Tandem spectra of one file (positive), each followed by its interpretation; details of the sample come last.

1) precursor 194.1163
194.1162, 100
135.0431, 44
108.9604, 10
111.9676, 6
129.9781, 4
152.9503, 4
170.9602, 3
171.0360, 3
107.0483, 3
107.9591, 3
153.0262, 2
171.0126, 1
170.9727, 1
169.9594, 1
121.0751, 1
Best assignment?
Composition C11H16NO2+; not identified further. Confidence 0.96. Elutes at 3.7 min.
Ranked candidates for C11H16NO2 [M]+: (4-carboxyphenyl)methyl-trimethylazanium, C[N+](C)(C)Cc1ccc(C(=O)O)cc1: 40%; none of these: 60%

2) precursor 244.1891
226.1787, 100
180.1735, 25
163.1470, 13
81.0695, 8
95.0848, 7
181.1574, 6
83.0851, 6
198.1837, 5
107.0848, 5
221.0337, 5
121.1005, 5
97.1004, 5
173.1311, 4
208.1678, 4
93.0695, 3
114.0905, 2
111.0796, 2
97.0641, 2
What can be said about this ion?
C13H26NO3+; most likely C13H25NO3 as [M+H]+. No structure assigned. Class: Fatty Acyls. Confidence 0.98. Elutes at 3.7 min.
Ranked candidates for C13H25NO3 [M+H]+: 13-amino-13-oxotridecanoic acid, NC(=O)CCCCCCCCCCCC(=O)O (in silico): 21%; none of these: 79%

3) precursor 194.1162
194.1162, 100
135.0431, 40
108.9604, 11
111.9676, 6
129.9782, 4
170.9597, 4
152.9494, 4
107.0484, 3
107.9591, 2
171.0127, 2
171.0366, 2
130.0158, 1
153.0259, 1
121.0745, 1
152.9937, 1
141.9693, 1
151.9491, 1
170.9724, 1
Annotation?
Composition C11H16NO2+; not identified further. Confidence 0.96. Elutes at 3.8 min.
Ranked candidates for C11H16NO2 [M]+: (4-carboxyphenyl)methyl-trimethylazanium, C[N+](C)(C)Cc1ccc(C(=O)O)cc1: 40%; none of these: 60%

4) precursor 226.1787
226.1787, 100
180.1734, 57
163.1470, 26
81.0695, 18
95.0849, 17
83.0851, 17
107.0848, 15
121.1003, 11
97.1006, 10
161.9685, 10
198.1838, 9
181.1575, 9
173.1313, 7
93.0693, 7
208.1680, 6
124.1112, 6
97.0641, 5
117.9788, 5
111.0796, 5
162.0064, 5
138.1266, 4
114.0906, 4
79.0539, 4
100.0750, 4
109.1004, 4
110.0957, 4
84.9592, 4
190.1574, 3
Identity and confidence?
Level 3: related to the [M+H-H2O]+ ion of Brassylic acid, O=C(O)CCCCCCCCCCCC(=O)O, with +HN -O (-0.9840 Da). (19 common, 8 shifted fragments) Ion formula C13H24NO2+. Treat the relationship as a lead only. Elutes at 3.8 min.

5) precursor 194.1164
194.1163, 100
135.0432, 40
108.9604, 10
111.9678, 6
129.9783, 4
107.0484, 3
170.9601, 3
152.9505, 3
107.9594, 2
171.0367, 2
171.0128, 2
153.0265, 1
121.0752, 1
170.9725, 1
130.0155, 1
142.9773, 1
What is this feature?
Composition C11H16NO2+; not identified further. Confidence 0.96. Elutes at 3.8 min.
Ranked candidates for C11H16NO2 [M]+: (4-carboxyphenyl)methyl-trimethylazanium, C[N+](C)(C)Cc1ccc(C(=O)O)cc1: 40%; none of these: 60%

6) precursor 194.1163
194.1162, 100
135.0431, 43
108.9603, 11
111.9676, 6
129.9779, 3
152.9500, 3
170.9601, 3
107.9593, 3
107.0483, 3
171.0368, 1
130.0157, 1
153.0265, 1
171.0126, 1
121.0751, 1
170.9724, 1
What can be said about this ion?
Composition C11H16NO2+; not identified further. Confidence 0.96. Elutes at 4.0 min.
Ranked candidates for C11H16NO2 [M]+: (4-carboxyphenyl)methyl-trimethylazanium, C[N+](C)(C)Cc1ccc(C(=O)O)cc1: 41%; none of these: 59%

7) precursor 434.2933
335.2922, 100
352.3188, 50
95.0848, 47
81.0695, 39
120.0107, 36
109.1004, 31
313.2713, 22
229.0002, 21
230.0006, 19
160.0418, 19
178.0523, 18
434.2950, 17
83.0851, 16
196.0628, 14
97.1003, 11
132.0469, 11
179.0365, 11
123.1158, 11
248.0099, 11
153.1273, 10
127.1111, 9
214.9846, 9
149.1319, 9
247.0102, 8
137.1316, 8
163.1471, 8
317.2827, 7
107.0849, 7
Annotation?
C22H44NO5S+; most likely C22H43NO5S as [M+H]+. No structure assigned. Class: Carboxylic acids and derivatives. Confidence 0.92. Elutes at 4.1 min.
Ranked candidates for C22H43NO5S [M+H]+: CCCCCCCCCCCCCCCC(=O)NC(CSCC(O)CO)C(=O)O: 14%; CCCCCCCCCCCCCCCC(=O)OCC(O)CSCC(N)C(=O)O (in silico): 12%; none of these: 74%

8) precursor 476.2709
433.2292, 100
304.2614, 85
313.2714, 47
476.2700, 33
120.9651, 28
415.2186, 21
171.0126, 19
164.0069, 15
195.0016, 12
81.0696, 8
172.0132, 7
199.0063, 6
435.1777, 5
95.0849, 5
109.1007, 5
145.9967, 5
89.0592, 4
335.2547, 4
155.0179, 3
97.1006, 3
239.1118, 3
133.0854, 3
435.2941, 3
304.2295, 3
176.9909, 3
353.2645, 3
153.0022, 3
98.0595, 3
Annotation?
[M+Na]+ of C21H44NO7P. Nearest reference: LPE 16:0; the fit is partial. Class: lysophosphatidylethanolamine. Elutes at 4.3 min.

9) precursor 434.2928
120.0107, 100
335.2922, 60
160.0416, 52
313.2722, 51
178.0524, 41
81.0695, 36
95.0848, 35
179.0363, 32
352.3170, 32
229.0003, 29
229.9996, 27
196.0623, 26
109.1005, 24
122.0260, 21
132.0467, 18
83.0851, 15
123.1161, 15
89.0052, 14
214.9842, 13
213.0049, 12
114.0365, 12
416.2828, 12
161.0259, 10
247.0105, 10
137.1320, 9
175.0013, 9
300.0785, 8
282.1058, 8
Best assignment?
C22H44NO5S+; most likely C22H43NO5S as [M+H]+. No structure assigned. Class: Carboxylic acids and derivatives. Confidence 0.97. Elutes at 4.3 min.
Ranked candidates for C22H43NO5S [M+H]+: CCCCCCCCCCCCCCCC(=O)NC(CSCC(O)CO)C(=O)O: 14%; CCCCCCCCCCCCCCCC(=O)OCC(O)CSCC(N)C(=O)O (in silico): 12%; none of these: 74%

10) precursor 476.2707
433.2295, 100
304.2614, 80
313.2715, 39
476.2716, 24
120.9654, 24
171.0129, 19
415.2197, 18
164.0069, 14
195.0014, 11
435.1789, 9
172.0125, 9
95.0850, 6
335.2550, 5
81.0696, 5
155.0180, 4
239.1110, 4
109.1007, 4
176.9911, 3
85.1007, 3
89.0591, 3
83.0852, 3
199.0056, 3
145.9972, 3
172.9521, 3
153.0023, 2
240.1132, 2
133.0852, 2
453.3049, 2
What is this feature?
Level 3: C21H44NO7P | [M+Na]+ | LPE 16:0 or isomer. (lysophosphatidylethanolamine). Elutes at 4.4 min.

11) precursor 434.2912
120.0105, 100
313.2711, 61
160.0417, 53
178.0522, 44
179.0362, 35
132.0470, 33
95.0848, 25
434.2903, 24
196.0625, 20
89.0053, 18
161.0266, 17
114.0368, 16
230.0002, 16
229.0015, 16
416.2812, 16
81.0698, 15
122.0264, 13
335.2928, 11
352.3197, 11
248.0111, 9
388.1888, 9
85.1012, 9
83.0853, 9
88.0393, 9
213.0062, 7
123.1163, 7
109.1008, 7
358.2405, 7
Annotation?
C22H44NO5S+; most likely C22H43NO5S as [M+H]+. No structure assigned. Class: Carboxylic acids and derivatives. Confidence 0.99. Elutes at 4.4 min.
Ranked candidates for C22H43NO5S [M+H]+: CCCCCCCCCCCCCCCC(=O)NC(CSCC(O)CO)C(=O)O: 14%; CCCCCCCCCCCCCCCC(=O)OCC(O)CSCC(N)C(=O)O (in silico): 12%; none of these: 74%

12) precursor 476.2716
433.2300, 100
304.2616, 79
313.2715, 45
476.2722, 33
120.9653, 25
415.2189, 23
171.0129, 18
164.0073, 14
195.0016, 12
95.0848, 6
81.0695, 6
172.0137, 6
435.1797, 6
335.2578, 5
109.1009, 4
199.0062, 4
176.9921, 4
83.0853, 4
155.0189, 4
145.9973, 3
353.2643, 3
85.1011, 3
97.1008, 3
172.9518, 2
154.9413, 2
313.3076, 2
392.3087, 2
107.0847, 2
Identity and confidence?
Tentative: LPE 16:0 (C21H44NO7P, [M+Na]+). The spectrum gives chain length, not branching or attachment site. (lysophosphatidylethanolamine). Elutes at 4.5 min.

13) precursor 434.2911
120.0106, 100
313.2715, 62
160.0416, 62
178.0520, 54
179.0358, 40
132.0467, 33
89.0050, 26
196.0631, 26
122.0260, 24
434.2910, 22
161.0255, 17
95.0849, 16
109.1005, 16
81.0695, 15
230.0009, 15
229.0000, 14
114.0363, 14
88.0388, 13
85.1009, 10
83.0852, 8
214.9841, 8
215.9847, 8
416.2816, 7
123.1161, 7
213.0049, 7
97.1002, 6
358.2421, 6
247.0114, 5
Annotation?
C22H44NO5S+; most likely C22H43NO5S as [M+H]+. No structure assigned. Class: Carboxylic acids and derivatives. Confidence 0.99. Elutes at 4.5 min.
Ranked candidates for C22H43NO5S [M+H]+: CCCCCCCCCCCCCCCC(=O)NC(CSCC(O)CO)C(=O)O: 14%; CCCCCCCCCCCCCCCC(=O)OCC(O)CSCC(N)C(=O)O (in silico): 12%; none of these: 74%

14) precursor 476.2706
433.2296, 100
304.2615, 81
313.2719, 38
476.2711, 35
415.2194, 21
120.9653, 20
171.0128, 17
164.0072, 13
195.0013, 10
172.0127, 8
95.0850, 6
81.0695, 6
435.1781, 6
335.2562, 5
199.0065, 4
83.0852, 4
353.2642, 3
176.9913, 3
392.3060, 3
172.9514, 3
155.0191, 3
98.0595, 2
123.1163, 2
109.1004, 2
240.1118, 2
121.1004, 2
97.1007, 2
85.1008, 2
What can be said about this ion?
C21H44NO7P, [M+Na]+: LPE 16:0 or an isomer (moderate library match). Belongs to lysophosphatidylethanolamine. Elutes at 4.5 min.

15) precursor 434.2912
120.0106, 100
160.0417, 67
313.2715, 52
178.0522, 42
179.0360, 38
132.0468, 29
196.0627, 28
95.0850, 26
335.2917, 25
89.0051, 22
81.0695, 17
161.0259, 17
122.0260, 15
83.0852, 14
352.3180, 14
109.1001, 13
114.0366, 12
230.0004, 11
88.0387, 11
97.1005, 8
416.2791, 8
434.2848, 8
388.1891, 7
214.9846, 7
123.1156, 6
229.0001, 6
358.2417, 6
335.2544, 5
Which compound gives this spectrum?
C22H44NO5S+; most likely C22H43NO5S as [M+H]+. No structure assigned. Class: Carboxylic acids and derivatives. Confidence 0.99. Elutes at 4.6 min.
Ranked candidates for C22H43NO5S [M+H]+: CCCCCCCCCCCCCCCC(=O)NC(CSCC(O)CO)C(=O)O: 14%; CCCCCCCCCCCCCCCC(=O)OCC(O)CSCC(N)C(=O)O (in silico): 12%; none of these: 74%

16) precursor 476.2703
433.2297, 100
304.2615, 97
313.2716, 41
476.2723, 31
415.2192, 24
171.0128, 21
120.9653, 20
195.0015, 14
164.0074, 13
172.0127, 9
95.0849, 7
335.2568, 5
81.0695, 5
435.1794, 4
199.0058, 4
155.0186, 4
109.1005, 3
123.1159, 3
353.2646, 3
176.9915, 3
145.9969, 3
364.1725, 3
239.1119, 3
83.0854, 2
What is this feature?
C21H44NO7P, [M+Na]+: LPE 16:0 or an isomer (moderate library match). Compound class: lysophosphatidylethanolamine. Elutes at 4.6 min.

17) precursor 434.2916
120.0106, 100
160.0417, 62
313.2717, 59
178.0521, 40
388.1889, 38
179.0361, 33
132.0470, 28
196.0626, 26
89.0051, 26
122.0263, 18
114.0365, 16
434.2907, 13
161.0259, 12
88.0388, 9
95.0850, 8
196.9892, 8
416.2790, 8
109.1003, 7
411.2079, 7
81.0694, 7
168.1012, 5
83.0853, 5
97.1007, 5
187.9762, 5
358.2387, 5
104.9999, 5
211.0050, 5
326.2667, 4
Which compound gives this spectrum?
C22H44NO5S+; most likely C22H43NO5S as [M+H]+. No structure assigned. Class: Carboxylic acids and derivatives. Confidence 0.98. Elutes at 4.8 min.
Ranked candidates for C22H43NO5S [M+H]+: CCCCCCCCCCCCCCCC(=O)NC(CSCC(O)CO)C(=O)O: 14%; CCCCCCCCCCCCCCCC(=O)OCC(O)CSCC(N)C(=O)O (in silico): 12%; none of these: 74%

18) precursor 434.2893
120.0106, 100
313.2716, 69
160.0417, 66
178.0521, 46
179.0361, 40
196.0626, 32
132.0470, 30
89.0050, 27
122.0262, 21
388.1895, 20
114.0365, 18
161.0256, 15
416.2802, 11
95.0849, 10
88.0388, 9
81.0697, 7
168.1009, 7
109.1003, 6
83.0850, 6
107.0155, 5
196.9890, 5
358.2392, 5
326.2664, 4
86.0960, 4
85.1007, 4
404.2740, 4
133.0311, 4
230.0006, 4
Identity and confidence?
C22H44NO5S+; most likely C22H43NO5S as [M+H]+. No structure assigned. Class: Carboxylic acids and derivatives. Confidence 0.98. Elutes at 4.8 min.
Ranked candidates for C22H43NO5S [M+H]+: CCCCCCCCCCCCCCCC(=O)NC(CSCC(O)CO)C(=O)O: 14%; CCCCCCCCCCCCCCCC(=O)OCC(O)CSCC(N)C(=O)O (in silico): 12%; none of these: 74%

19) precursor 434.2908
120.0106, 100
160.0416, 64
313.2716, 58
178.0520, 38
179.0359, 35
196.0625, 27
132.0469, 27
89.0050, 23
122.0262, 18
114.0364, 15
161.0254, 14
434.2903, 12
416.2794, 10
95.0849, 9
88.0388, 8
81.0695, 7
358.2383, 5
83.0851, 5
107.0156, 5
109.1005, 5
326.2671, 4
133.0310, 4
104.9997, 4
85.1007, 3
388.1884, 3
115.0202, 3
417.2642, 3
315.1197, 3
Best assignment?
C22H44NO5S+; most likely C22H43NO5S as [M+H]+. No structure assigned. Class: Carboxylic acids and derivatives. Confidence 0.99. Elutes at 4.9 min.
Ranked candidates for C22H43NO5S [M+H]+: CCCCCCCCCCCCCCCC(=O)NC(CSCC(O)CO)C(=O)O: 14%; CCCCCCCCCCCCCCCC(=O)OCC(O)CSCC(N)C(=O)O (in silico): 12%; none of these: 74%

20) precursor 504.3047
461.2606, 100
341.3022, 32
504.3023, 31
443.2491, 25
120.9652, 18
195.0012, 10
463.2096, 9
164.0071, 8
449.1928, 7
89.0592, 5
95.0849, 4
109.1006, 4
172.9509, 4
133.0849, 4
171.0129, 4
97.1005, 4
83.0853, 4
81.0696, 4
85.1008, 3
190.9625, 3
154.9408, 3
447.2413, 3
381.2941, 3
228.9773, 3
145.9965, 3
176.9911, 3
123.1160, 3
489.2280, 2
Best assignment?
C23H48NO7P, [M+Na]+: LPE 18:0 or an isomer (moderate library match). Compound class: lysophosphatidylethanolamine. Elutes at 4.9 min.

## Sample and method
Instrument: Q Exactive
Run type: blank
Title: Bacterized roots 3 (missing samples)
Tags: roots, non-targeted metabolomics, roote-microbe-interaction
